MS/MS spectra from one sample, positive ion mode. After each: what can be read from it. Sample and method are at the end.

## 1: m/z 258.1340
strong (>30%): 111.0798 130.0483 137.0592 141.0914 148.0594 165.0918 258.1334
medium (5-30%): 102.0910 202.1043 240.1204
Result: Best ion formula, uncertain: C12H20NO5+. (p = 0.84). RT 2.3 min.
Assigned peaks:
- 258.1334: precursor
- 240.1204: C12H18NO4+ loss of H2O
- 165.0918: C10H13O2+ loss of C2H7NO3
- 148.0594: C5H10NO4+ loss of C7H10O
- 141.0914: C8H13O2+ loss of C4H7NO3
- 137.0592: C8H9O2+ loss of C4H11NO3
- 130.0483: C5H8NO3+ loss of C7H12O2
- 111.0798: C7H11O+ loss of C5H9NO4
- 102.0910: C5H12NO+ loss of C7H8O4

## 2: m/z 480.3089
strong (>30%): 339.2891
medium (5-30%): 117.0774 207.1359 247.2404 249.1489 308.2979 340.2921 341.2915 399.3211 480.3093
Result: Fragments are those of a lysophosphatidylethanolamine. Mass fits LPE 18:1, C23H46NO7P, as [M+H]+. RT 5.9 min.
Assigned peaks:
- 480.3093: precursor
- 339.2891: C21H39O3+ loss of C2H8NO4P
- 308.2979: C20H38NO+ loss of C3H9O6P
- 249.1489: C15H21O3+
- 247.2404: C18H31+
- 207.1359: C13H19O2+

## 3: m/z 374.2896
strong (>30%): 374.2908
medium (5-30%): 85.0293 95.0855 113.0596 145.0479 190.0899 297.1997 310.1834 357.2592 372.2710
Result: Level 3: CAR 13:0;O | C20H39NO5 | [M+H]+. RT 4.6 min.
Assigned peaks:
- 374.2908: precursor
- 145.0479: C6H9O4+
- 113.0596: C6H9O2+
- 95.0855: C7H11+
- 85.0293: C4H5O2+

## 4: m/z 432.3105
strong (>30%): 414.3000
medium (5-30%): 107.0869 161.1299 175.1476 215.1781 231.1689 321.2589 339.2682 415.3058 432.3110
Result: [M+H-H2O]+ of C26H43NO5: Glycoursodeoxycholic acid, CC(CCC(=O)NCC(=O)O)C1CCC2C3C(O)CC4CC(O)CCC4(C)C3CCC12C, or an isomer much like it. Class: Steroids and steroid derivatives. (p = 0.93). RT 4.7 min.
Possible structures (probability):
- glycodeoxycholic acid, CC(CCC(=O)NCC(=O)O)C1CCC2C3CCC4CC(O)CCC4(C)C3CC(O)C12C as [M+H-H2O]+, p=0.16
- CC(CCC(=O)NCC(=O)O)C1CCC2C3CC=C4CC(O)CCC4(C)C3CCC12C as [M+H]+, p=0.11
- Glycoursodeoxycholic acid, CC(CCC(=O)NCC(=O)O)C1CCC2C3C(O)CC4CC(O)CCC4(C)C3CCC12C as [M+H-H2O]+, p=0.08
- Glycohyodeoxycholic acid, CC(CCC(=O)NCC(=O)O)C1CCC2C3CC(O)C4CC(O)CCC4(C)C3CCC12C as [M+H-H2O]+, p=0.07
- not listed, p=0.58
Assigned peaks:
- 432.3110: precursor
- 414.3000: C26H40NO3+ loss of H2O
- 339.2682: C24H35O+ loss of C2H7NO3
- 321.2589: C24H33+ loss of C2H9NO4
- 215.1781: C16H23+
- 175.1476: C13H19+
- 107.0869: C8H11+

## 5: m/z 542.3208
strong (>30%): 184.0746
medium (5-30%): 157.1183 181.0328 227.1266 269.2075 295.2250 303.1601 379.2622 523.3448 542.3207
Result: Composition C26H50NNaO7P+; not identified further. Class: Glycerophospholipids. This ion alone may not settle the call. (p = 0.94). RT 5.6 min.
Assigned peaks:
- 542.3207: precursor
- 269.2075: C14H30NaO3+

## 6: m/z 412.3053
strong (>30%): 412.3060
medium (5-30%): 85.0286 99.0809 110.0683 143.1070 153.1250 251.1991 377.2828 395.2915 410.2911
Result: Lipid: CAR 16:2;O (C23H41NO5, [M+H]+). Only the carbons, unsaturation and extra oxygens of the chain are known. RT 4.6 min.
Assigned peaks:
- 412.3060: precursor
- 251.1991: C16H27O2+ loss of C7H15NO3
- 143.1070: C8H15O2+
- 99.0809: C6H11O+
- 85.0286: C4H5O2+

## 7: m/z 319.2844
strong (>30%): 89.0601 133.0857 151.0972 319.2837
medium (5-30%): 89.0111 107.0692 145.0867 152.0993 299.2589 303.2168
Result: Composition C18H39O4+; not identified further. (p = 0.96). RT 6.7 min.
Possible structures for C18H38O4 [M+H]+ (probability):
- Triethylene Glycol Monododecyl Ether, CCCCCCCCCCCCOCCOCCOCCO, p=0.20
- 2-[2-[2-(4-methylundecoxy)ethoxy]ethoxy]ethanol, CCCCCCCC(C)CCCOCCOCCOCCO, p=0.05
- not listed, p=0.75
Assigned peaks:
- 319.2837: precursor
- 151.0972: C6H15O4+ loss of C12H24
- 145.0867: C7H13O3+ loss of C11H26O
- 107.0692: C4H11O3+

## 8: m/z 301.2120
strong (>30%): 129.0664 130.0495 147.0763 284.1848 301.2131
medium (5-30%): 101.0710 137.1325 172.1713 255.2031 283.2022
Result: Likely formula C15H28N2O4 ([M+H]+, ion C15H29N2O4+). (p = 0.94). RT 4.1 min.
Possible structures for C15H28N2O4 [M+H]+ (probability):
- Gln-C10:0, CCCCCCCCCC(=O)NC(CCC(N)=O)C(=O)O, p=0.30
- not listed, p=0.70
Assigned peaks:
- 301.2131: precursor
- 284.1848: C15H26NO4+ loss of NH3
- 283.2022: C15H27N2O3+ loss of H2O
- 172.1713: C10H22NO+ loss of C5H7NO3
- 147.0763: C5H11N2O3+ loss of C10H18O
- 137.1325: C10H17+ loss of C5H12N2O4
- 130.0495: C5H8NO3+ loss of C10H21NO
- 129.0664: C5H9N2O2+ loss of C10H20O2
- 101.0710: C4H9N2O+

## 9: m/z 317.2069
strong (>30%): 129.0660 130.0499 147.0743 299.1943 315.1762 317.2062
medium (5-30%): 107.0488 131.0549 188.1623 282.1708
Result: Likely formula C15H28N2O5 ([M+H]+, ion C15H29N2O5+). (p = 0.94). RT 3.7 min.
Possible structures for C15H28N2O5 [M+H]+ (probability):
- 3-hydroxydecanoyl glutamine, CCCCCCCC(O)CC(=O)NC(CCC(N)=O)C(=O)O (in silico), p=0.09
- NC(=O)CCC(NC(=O)CCCCCCCCCO)C(=O)O (in silico), p=0.04
- not listed, p=0.87
Assigned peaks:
- 317.2062: precursor
- 299.1943: C15H27N2O4+ loss of H2O
- 282.1708: C15H24NO4+ loss of H2O + NH3
- 130.0499: C5H8NO3+ loss of C10H21NO2
- 129.0660: C5H9N2O2+ loss of C10H20O3
- 107.0488: C7H7O+

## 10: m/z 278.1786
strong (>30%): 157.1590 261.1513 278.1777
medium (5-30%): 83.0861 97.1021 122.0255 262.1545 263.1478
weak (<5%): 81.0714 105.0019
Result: Composition C13H28NO3S+; not identified further. Class: Carboxylic acids and derivatives. (p = 0.94). RT 3.7 min.
Assigned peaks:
- 278.1777: precursor
- 261.1513: C13H25O3S+ loss of NH3
- 157.1590: C10H21O+ loss of C3H7NO2S
- 105.0019: C3H5O2S+ loss of C10H23NO
- 97.1021: C7H13+ loss of C6H15NO3S
- 83.0861: C6H11+ loss of C7H17NO3S
- 81.0714: C6H9+ loss of C7H19NO3S

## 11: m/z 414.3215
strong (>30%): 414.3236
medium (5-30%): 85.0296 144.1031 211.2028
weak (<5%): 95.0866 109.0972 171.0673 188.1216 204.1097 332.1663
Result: Level 3: CAR 16:1;O | C23H43NO5 | [M+H]+. RT 5.2 min.
Assigned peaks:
- 414.3236: precursor
- 144.1031: C7H14NO2+
- 95.0866: C7H11+
- 85.0296: C4H5O2+

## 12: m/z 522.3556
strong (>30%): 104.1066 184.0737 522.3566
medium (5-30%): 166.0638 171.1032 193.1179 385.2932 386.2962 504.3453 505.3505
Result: Lipid: LPC 18:1 (C26H52NO7P, [M+H]+). RT 6.0 min.
Assigned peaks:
- 522.3566: precursor
- 504.3453: C26H51NO6P+ loss of H2O
- 171.1032: C9H15O3+
- 104.1066: C5H14NO+

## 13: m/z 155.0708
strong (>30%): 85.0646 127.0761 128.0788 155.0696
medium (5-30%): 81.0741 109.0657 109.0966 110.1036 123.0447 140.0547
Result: Composition C8H11O3+; not identified further. (p = 1.00). RT 2.9 min.
Assigned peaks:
- 155.0696: precursor
- 127.0761: C7H11O2+ loss of CO
- 123.0447: C7H7O2+ loss of CH4O
- 109.0657: C7H9O+ loss of CH2O2
- 85.0646: C5H9O+ loss of C3H2O2

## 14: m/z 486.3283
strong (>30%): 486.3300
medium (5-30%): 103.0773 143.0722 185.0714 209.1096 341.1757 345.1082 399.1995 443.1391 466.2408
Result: No confident match or formula. RT 4.0 min.

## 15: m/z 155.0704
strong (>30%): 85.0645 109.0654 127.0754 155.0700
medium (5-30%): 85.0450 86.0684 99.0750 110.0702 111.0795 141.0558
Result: Composition C8H11O3+; not identified further. (p = 1.00). RT 2.5 min.
Assigned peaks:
- 155.0700: precursor
- 141.0558: C7H9O3+ loss of CH2
- 127.0754: C7H11O2+ loss of CO
- 111.0795: C7H11O+ loss of CO2
- 109.0654: C7H9O+ loss of CH2O2
- 85.0645: C5H9O+ loss of C3H2O2

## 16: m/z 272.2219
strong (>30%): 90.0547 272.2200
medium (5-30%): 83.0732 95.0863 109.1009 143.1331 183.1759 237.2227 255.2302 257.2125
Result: Likely formula C15H29NO3 ([M+H]+, ion C15H30NO3+). (p = 0.93). RT 5.7 min.
Assigned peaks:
- 272.2200: precursor
- 183.1759: C12H23O+ loss of C3H7NO2
- 109.1009: C8H13+ loss of C7H17NO3
- 95.0863: C7H11+ loss of C8H19NO3
- 90.0547: C3H8NO2+ loss of C12H22O

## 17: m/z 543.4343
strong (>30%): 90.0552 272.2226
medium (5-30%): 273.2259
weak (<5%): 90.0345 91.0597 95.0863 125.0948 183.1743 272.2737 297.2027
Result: Composition C30H59N2O6+; not identified further. Class: Carboxylic acids and derivatives. (p = 0.99). RT 5.7 min.
Assigned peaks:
- 272.2226: C15H30NO3+
- 183.1743: C12H23O+
- 125.0948: C8H13O+
- 95.0863: C7H11+
- 90.0552: C3H8NO2+

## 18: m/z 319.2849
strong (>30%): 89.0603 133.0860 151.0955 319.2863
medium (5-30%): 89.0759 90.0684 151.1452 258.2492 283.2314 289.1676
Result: Likely formula C18H38O4 ([M+H]+, ion C18H39O4+). Class: Organooxygen compounds. (p = 0.92). RT 6.0 min.
Possible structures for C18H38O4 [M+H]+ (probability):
- Triethylene Glycol Monododecyl Ether, CCCCCCCCCCCCOCCOCCOCCO, p=0.20
- not listed, p=0.80
Assigned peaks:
- 319.2863: precursor
- 151.0955: C6H15O4+ loss of C12H24

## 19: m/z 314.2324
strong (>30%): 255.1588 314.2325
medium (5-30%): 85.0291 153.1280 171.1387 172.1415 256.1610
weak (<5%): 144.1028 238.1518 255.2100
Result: Level 3: CAR 10:1 | C17H31NO4 | [M+H]+. RT 4.1 min.
Assigned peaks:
- 314.2325: precursor
- 255.1588: C14H23O4+ loss of C3H9N
- 171.1387: C10H19O2+ loss of C7H13NO2
- 153.1280: C10H17O+ loss of C7H15NO3
- 144.1028: C7H14NO2+ loss of C10H18O2
- 85.0291: C4H5O2+

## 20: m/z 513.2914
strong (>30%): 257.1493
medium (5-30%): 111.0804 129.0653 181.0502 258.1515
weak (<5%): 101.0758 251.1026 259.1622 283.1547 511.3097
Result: Composition C24H41N4O8+; not identified further. Class: Carboxylic acids and derivatives. (p = 0.94). RT 2.8 min.
Assigned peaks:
- 283.1547: C15H23O5+
- 257.1493: C12H21N2O4+
- 251.1026: C12H15N2O4+
- 129.0653: C5H9N2O2+
- 111.0804: C7H11O+

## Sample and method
Sample origin: Homo sapiens
Acquired on: maXis
Sample metadata: material: skin swab, armpit; method: reverse phase C18, positive ESI, Maxis Impact II; time: Week 8; clinical group: healthy
Title: Lululemon clothes study
Tags: clothes, beauty
